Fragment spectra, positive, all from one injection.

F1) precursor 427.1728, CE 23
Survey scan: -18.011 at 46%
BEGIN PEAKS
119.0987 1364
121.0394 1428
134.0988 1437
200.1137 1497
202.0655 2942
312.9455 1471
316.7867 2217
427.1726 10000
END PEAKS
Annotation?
No confident match or formula. Eluted at 1450 s.

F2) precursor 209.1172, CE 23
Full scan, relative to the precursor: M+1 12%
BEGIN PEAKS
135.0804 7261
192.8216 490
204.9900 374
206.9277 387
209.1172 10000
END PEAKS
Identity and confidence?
The ion is C12H17O3+. Eluted at 1450 s.
Annotated peaks: 135.0804: C9H11O+; 209.1172: precursor

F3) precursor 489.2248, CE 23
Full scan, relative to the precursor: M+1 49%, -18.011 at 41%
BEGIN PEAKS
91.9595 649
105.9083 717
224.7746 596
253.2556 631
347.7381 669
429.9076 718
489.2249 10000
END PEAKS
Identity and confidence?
Not annotated. Eluted at 1451 s.

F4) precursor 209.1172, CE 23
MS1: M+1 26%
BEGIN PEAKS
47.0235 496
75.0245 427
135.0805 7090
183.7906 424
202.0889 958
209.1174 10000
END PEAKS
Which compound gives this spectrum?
The ion is C12H17O3+. Eluted at 1460 s.
Annotated peaks: 135.0805: C9H11O+; 209.1174: precursor

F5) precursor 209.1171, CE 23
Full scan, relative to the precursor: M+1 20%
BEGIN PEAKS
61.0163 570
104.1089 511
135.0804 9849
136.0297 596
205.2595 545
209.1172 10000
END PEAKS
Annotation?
The ion is C12H17O3+. Eluted at 1471 s.
Annotated peaks: 135.0804: C9H11O+; 209.1172: precursor

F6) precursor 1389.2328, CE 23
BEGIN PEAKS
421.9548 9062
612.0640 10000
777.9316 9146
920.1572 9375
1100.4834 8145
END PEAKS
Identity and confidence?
Unknown. Eluted at 1482 s.

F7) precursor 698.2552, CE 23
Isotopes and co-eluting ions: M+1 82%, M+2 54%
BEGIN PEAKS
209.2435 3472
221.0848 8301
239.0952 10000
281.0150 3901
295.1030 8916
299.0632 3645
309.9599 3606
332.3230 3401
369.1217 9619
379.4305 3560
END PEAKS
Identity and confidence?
Unknown. Eluted at 1483 s.

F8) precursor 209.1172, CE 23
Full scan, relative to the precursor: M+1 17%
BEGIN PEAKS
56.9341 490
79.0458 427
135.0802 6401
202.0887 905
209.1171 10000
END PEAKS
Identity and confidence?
The ion is C12H17O3+. Eluted at 1493 s.
Annotated peaks: 135.0802: C9H11O+; 209.1171: precursor

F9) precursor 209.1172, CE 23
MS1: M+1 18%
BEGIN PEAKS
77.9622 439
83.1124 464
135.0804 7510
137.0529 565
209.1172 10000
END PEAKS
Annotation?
The ion is C12H17O3+. Eluted at 1514 s.
Annotated peaks: 135.0804: C9H11O+; 209.1172: precursor

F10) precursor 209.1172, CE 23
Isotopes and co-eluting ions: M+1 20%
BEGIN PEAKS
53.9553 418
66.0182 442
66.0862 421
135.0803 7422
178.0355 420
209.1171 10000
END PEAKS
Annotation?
The ion is C12H17O3+. Eluted at 1525 s.
Annotated peaks: 135.0803: C9H11O+; 209.1171: precursor

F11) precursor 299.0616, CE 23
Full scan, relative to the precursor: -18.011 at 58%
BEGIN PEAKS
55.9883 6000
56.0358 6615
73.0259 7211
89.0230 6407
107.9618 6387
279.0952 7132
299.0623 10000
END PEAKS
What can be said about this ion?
Not annotated. Eluted at 1526 s.

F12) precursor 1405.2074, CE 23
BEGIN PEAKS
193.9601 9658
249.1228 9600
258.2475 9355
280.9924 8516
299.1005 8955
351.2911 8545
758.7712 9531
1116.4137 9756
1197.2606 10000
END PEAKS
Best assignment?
No confident match or formula. Eluted at 1538 s.

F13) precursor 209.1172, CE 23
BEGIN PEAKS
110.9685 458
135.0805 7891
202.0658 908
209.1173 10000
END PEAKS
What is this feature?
The ion is C12H17O3+. Eluted at 1546 s.
Annotated peaks: 135.0805: C9H11O+; 209.1173: precursor

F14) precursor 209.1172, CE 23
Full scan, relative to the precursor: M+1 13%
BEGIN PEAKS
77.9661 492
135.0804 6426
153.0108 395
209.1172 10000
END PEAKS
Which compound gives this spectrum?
The ion is C12H17O3+. Eluted at 1568 s.
Annotated peaks: 135.0804: C9H11O+; 209.1172: precursor

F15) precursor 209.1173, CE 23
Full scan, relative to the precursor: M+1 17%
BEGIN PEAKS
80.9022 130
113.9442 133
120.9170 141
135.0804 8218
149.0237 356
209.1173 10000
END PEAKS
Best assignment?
The ion is C12H17O3+. Eluted at 1600 s.
Annotated peaks: 135.0804: C9H11O+; 209.1173: precursor

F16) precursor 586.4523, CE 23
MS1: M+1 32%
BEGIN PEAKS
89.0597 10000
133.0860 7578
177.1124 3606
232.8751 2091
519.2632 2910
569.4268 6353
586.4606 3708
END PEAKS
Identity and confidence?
Likely formula C29H60O10 ([M+NH4]+, ion C29H64NO10+). Likely class: Organooxygen compounds. Eluted at 1605 s.
Annotated peaks: 89.0597: C4H9O2+; 133.0860: C6H13O3+; 177.1124: C8H17O4+; 569.4268: C29H61O10+
Chance of each structure for C29H60O10 [M+NH4]+: 45% CCCCCCCCCCCOCCOCCOCCOCCOCCOCCOCCOCCOCCO; 55% not listed

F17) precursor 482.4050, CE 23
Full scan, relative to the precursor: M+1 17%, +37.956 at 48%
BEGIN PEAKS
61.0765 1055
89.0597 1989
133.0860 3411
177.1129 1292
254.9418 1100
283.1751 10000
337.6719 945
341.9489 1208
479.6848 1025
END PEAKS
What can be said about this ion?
Likely formula C25H52O7 ([M+NH4]+, ion C25H56NO7+). Likely class: Organooxygen compounds. Eluted at 1612 s.
Annotated peaks: 283.1751: C12H27O7+
Chance of each structure for C25H52O7 [M+NH4]+: 50% CCCCCCCCCCCCCOCCOCCOCCOCCOCCOCCO; 50% not listed

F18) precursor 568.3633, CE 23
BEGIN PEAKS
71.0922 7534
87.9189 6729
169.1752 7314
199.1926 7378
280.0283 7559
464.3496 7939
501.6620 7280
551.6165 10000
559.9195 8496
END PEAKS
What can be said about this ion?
No annotation. Eluted at 1623 s.

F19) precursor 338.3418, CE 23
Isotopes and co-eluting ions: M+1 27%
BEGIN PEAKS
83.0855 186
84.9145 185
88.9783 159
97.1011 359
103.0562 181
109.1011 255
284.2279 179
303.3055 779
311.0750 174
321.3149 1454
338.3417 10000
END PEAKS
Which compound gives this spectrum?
The ion is C22H44NO+. Eluted at 1624 s.
Annotated peaks: 83.0855: C6H11+; 97.1011: C7H13+; 109.1011: C8H13+; 321.3149: C22H41O+; 338.3417: precursor

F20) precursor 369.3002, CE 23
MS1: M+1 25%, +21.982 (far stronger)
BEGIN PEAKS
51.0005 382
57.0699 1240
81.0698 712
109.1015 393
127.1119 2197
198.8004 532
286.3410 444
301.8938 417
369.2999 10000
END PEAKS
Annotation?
The ion is C22H41O4+. Eluted at 1625 s.
Annotated peaks: 57.0699: C4H9+; 81.0698: C6H9+; 109.1015: C8H13+; 127.1119: C8H15O+; 369.2999: precursor

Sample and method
Species: Homo sapiens
Acquired on: Thermo Orbitrap Exploris 240
Sample: strain: HFF-hTERT fibroblasts; time: 72 hours post infection; treatment: mock infection; material: cultured fibroblast cells; sample source: Primary human fibroblast cells (HFF); chromatography: Reversed phase; Phenomenex Kinetex C18 (100 x 2.1mm,2.6um)
Data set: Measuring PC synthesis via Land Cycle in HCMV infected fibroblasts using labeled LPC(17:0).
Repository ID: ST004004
